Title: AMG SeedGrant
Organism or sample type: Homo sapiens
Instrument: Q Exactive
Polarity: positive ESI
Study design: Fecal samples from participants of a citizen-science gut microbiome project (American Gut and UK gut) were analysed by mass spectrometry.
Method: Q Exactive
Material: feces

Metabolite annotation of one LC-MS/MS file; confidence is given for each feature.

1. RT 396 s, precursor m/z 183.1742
81.070 : 27 (C6H9+) / 83.086 : 18 (C6H11+) / 95.086 : 100 (C7H11+ (loss of C5H12O)) / 97.102 : 7 (C7H13+ (loss of C5H10O)) / 105.034 : 4 / 109.101 : 39 (C8H13+ (loss of C4H10O)) / 123.117 : 6 (C9H15+ (loss of C3H8O))
Best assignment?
C12H22O, [M+H]+: Cyclododecanone or an isomer (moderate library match). O=C1CCCCCCCCCCC1. Compound class: Organic oxygen compounds > Organooxygen compounds.

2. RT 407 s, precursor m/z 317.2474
85.065 : 20 (C5H9O+) / 135.117 : 9 (C10H15+) / 147.117 : 14 (C11H15+) / 149.133 : 8 (C11H17+) / 159.117 : 8 (C12H15+) / 161.132 : 15 (C12H17+) / 175.148 : 6 (C13H19+) / 185.132 : 7 (C14H17+) / 189.127 : 10 / 217.159 : 6 (C15H21O+) / 225.164 : 6 / 241.195 : 7 (C18H25+ (loss of C3H8O2)) / 255.210 : 12 (C19H27+ (loss of C2H6O2)) / 255.251 : 18 / 281.226 : 96 (C21H29+ (loss of 2 H2O)) / 299.236 : 100 (C21H31O+ (loss of H2O)) / 299.311 : 14 / 317.247 : 49 (precursor)
What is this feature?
Level 3: C21H32O2 | [M+H]+ | pregnenolone or isomer | CC(=O)C1CCC2C3CC=C4CC(O)CCC4(C)C3CCC12C. Compound class: Lipids and lipid-like molecules > Steroids and steroid derivatives.

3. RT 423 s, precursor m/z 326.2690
76.040 : 69 (C2H6NO2+) / 81.070 : 7 (C6H9+) / 83.086 : 6 (C6H11+) / 95.086 : 9 (C7H11+) / 97.101 : 9 (C7H13+) / 107.086 : 3 (C8H11+) / 109.101 : 6 (C8H13+) / 111.117 : 4 (C8H15+) / 121.101 : 10 (C9H13+) / 123.117 : 4 (C9H15+) / 135.117 : 9 (C10H15+) / 149.132 : 6 (C11H17+) / 163.148 : 4 (C12H19+) / 233.226 : 13 (C17H29+ (loss of C2H7NO3)) / 251.236 : 8 (C17H31O+ (loss of C2H5NO2)) / 280.264 : 3 (C18H34NO+ (loss of CH2O2)) / 303.180 : 5 / 326.268 : 100 (precursor)
What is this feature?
Level 3: C19H35NO3 | [M+H]+ | FA 17:1 amide of glycine or isomer. (N-acyl amide)

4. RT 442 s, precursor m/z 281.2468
81.070 : 75 (C6H9+) / 83.086 : 56 (C6H11+) / 95.086 : 48 (C7H11+) / 97.101 : 56 (C7H13+) / 107.086 : 30 (C8H11+) / 109.101 : 40 (C8H13+) / 111.117 : 26 (C8H15+) / 119.086 : 14 (C9H11+) / 121.101 : 17 (C9H13+) / 123.117 : 50 (C9H15+) / 133.101 : 25 (C10H13+) / 141.127 : 100 (C9H17O+) / 147.117 : 18 (C11H15+) / 161.132 : 16 / 245.226 : 30 (C18H29+ (loss of 2 H2O)) / 253.252 : 13 (C17H33O+ (loss of CO)) / 263.237 : 18 (C18H31O+ (loss of H2O)) / 281.247 : 13 (precursor)
Identity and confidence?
C18H33O2+ fits the precursor and fragments; [M+H]+ of C18H32O2. Structure not assigned.

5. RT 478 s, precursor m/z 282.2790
81.070 : 7 (C6H9+) / 83.086 : 12 (C6H11+) / 95.086 : 9 (C7H11+) / 97.102 : 15 (C7H13+) / 100.076 : 5 (C5H10NO+) / 109.101 : 8 (C8H13+) / 111.081 : 4 (C7H11O+) / 111.117 : 8 (C8H15+) / 114.091 : 8 (C6H12NO+) / 121.101 : 7 (C9H13+) / 128.107 : 5 (C7H14NO+) / 135.117 : 9 (C10H15+) / 149.132 : 8 (C11H17+) / 163.148 : 5 / 247.242 : 24 (C18H31+ (loss of H2O + NH3)) / 252.125 : 4 / 265.252 : 23 (C18H33O+ (loss of NH3)) / 282.279 : 100 (precursor)
Which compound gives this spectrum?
FA 18:1 amide, C18H35NO, [M+H]+ (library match). (fatty acid amide)

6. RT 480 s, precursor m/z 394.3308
80.055 : 4 / 85.102 : 5 (C6H13+) / 86.097 : 67 (C5H12N+) / 89.060 : 25 / 132.102 : 100 (C6H14NO2+) / 133.086 : 17 / 177.112 : 5 / 195.122 : 6 / 245.225 : 4 / 348.326 : 15 (C23H42NO+ (loss of CH2O2)) / 377.326 : 10 / 394.331 : 21 (precursor)
What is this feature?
FA 18:2 amide of leucine, C24H43NO3, [M+H]+ (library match). (N-acyl amide)

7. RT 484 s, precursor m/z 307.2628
81.070 : 83 (C6H9+) / 83.086 : 13 (C6H11+) / 95.086 : 81 (C7H11+) / 97.102 : 23 (C7H13+) / 109.101 : 63 (C8H13+) / 111.117 : 13 (C8H15+) / 123.117 : 41 (C9H15+) / 137.132 : 33 (C10H17+) / 151.148 : 42 (C11H19+) / 163.148 : 14 (C12H19+) / 165.164 : 18 (C12H21+) / 201.163 : 16 / 219.174 : 24 (C15H23O+ (loss of C5H12O)) / 223.169 : 18 (C14H23O2+ (loss of C6H12)) / 237.185 : 58 (C15H25O2+ (loss of C5H10)) / 271.242 : 38 (C20H31+ (loss of 2 H2O)) / 289.252 : 71 (C20H33O+ (loss of H2O)) / 307.263 : 100 (precursor)
Best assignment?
FA 20:2;O, C20H36O3, [M+H-H2O]+ (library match). (fatty acid)

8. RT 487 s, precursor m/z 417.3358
95.086 : 4 (C7H11+) / 135.117 : 8 (C10H15+) / 147.117 : 5 (C11H15+) / 161.132 : 6 (C12H17+) / 175.148 : 5 (C13H19+) / 243.211 : 4 (C18H27+) / 381.315 : 20 (C27H41O+ (loss of 2 H2O)) / 399.325 : 100 (C27H43O2+ (loss of H2O)) / 417.336 : 14 (precursor)
Which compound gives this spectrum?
[M+H]+ of C27H44O3. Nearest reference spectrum 3-hydroxy-5-cholestenoic acid, CC(CCCC(C)C1CCC2C3CC=C4CC(O)CCC4(C)C3CCC12C)C(=O)O; the fit is partial, so an isomer is as likely. Class: Lipids and lipid-like molecules > Steroids and steroid derivatives.

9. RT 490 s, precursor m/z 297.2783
81.070 : 26 (C6H9+) / 83.086 : 27 (C6H11+) / 95.086 : 31 (C7H11+) / 97.065 : 14 (C6H9O+) / 97.102 : 30 (C7H13+) / 107.086 : 17 (C8H11+) / 109.101 : 25 (C8H13+) / 111.117 : 20 (C8H15+) / 121.101 : 28 (C9H13+) / 123.117 : 15 (C9H15+) / 135.117 : 34 (C10H15+) / 149.132 : 31 (C11H17+) / 163.148 : 23 (C12H19+) / 177.164 : 17 / 247.242 : 100 (C18H31+ (loss of CH6O2)) / 256.263 : 15 / 265.252 : 85 (C18H33O+ (loss of CH4O)) / 297.276 : 28 (precursor)
Identity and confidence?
Formula only (level 4): C19H36O2, [M+H]+.

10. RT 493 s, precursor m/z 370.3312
86.097 : 78 (C5H12N+) / 132.102 : 100 (C6H14NO2+) / 324.326 : 8 (C21H42NO+ (loss of CH2O2)) / 370.333 : 11 (precursor)
What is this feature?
[M+H]+, C22H43NO3, CCCCCCCCCCCCCCCC(=O)NC(CC(C)C)C(=O)O, Leu-C16:0 [level 2] Chain isomers are possible.

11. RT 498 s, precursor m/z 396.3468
86.097 : 74 (C5H12N+) / 132.102 : 100 (C6H14NO2+) / 350.341 : 7 (C23H44NO+ (loss of CH2O2)) / 396.347 : 18 (precursor)
Which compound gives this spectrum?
Lipid FA 18:1 amide of leucine (C24H45NO3, [M+H]+), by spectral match. Compound class: N-acyl amide.

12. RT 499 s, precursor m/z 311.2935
81.070 : 28 (C6H9+) / 83.086 : 23 (C6H11+) / 95.086 : 29 (C7H11+) / 97.065 : 11 (C6H9O+) / 97.102 : 30 (C7H13+) / 107.086 : 11 (C8H11+) / 109.101 : 20 (C8H13+) / 111.117 : 19 (C8H15+) / 121.101 : 30 (C9H13+) / 123.117 : 12 (C9H15+) / 135.117 : 38 (C10H15+) / 139.112 : 11 (C9H15O+) / 149.132 : 28 (C11H17+) / 163.148 : 19 (C12H19+) / 177.164 : 13 / 247.242 : 100 (C18H31+ (loss of C2H8O2)) / 265.252 : 96 (C18H33O+ (loss of C2H6O)) / 311.294 : 63 (precursor)
Annotation?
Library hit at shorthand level: FA 18:1 ethyl ester | C20H38O2 | [M+H]+. Double-bond position and branching are not determined. (fatty acid ester)

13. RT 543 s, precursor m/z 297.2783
81.070 : 22 (C6H9+) / 83.086 : 27 (C6H11+) / 95.086 : 24 (C7H11+) / 97.065 : 11 (C6H9O+) / 97.102 : 26 (C7H13+) / 107.086 : 12 (C8H11+) / 109.101 : 20 (C8H13+) / 111.117 : 21 (C8H15+) / 121.101 : 30 (C9H13+) / 123.117 : 12 (C9H15+) / 135.117 : 35 (C10H15+) / 139.112 : 11 (C9H15O+) / 149.132 : 31 (C11H17+) / 163.148 : 21 (C12H19+) / 177.164 : 14 / 247.242 : 100 (C18H31+ (loss of CH6O2)) / 265.252 : 84 (C18H33O+ (loss of CH4O)) / 297.278 : 32 (precursor)
Which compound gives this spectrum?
Level 4: C19H36O2 | [M+H]+.

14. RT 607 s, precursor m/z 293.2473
81.070 : 100 (C6H9+) / 95.086 : 100 (C7H11+) / 107.086 : 8 (C8H11+) / 109.101 : 63 (C8H13+) / 121.101 : 14 (C9H13+) / 123.117 : 46 (C9H15+) / 131.086 : 13 / 135.117 : 14 / 137.132 : 34 (C10H17+) / 151.148 : 14 (C11H19+) / 159.117 : 14 / 161.133 : 14 (C12H17+) / 163.148 : 12 (C12H19+) / 173.132 : 19 / 177.127 : 14 / 243.210 : 30 (C18H27+ (loss of CH6O2)) / 261.221 : 27 (C18H29O+ (loss of CH4O)) / 293.247 : 86 (precursor)
Identity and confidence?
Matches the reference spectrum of FA 18:3 methyl ester: C19H32O2, ion [M+H]+. Compound class: fatty acid ester.

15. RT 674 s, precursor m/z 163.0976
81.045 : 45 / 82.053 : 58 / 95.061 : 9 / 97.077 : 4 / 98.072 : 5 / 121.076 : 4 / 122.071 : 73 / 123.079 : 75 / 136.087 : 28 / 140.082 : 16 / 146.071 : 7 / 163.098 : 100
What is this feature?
No annotation.

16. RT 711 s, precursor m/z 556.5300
216.923 : 4 / 266.286 : 7 / 270.280 : 5 / 284.294 : 12 (C18H38NO+) / 520.508 : 15 (C34H66NO2+ (loss of 2 H2O)) / 538.519 : 100 (C34H68NO3+ (loss of H2O)) / 556.530 : 44 (precursor)
Which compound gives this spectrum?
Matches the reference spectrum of Cer 34:0;O3: C34H69NO4, ion [M+H]+. Belongs to ceramide.
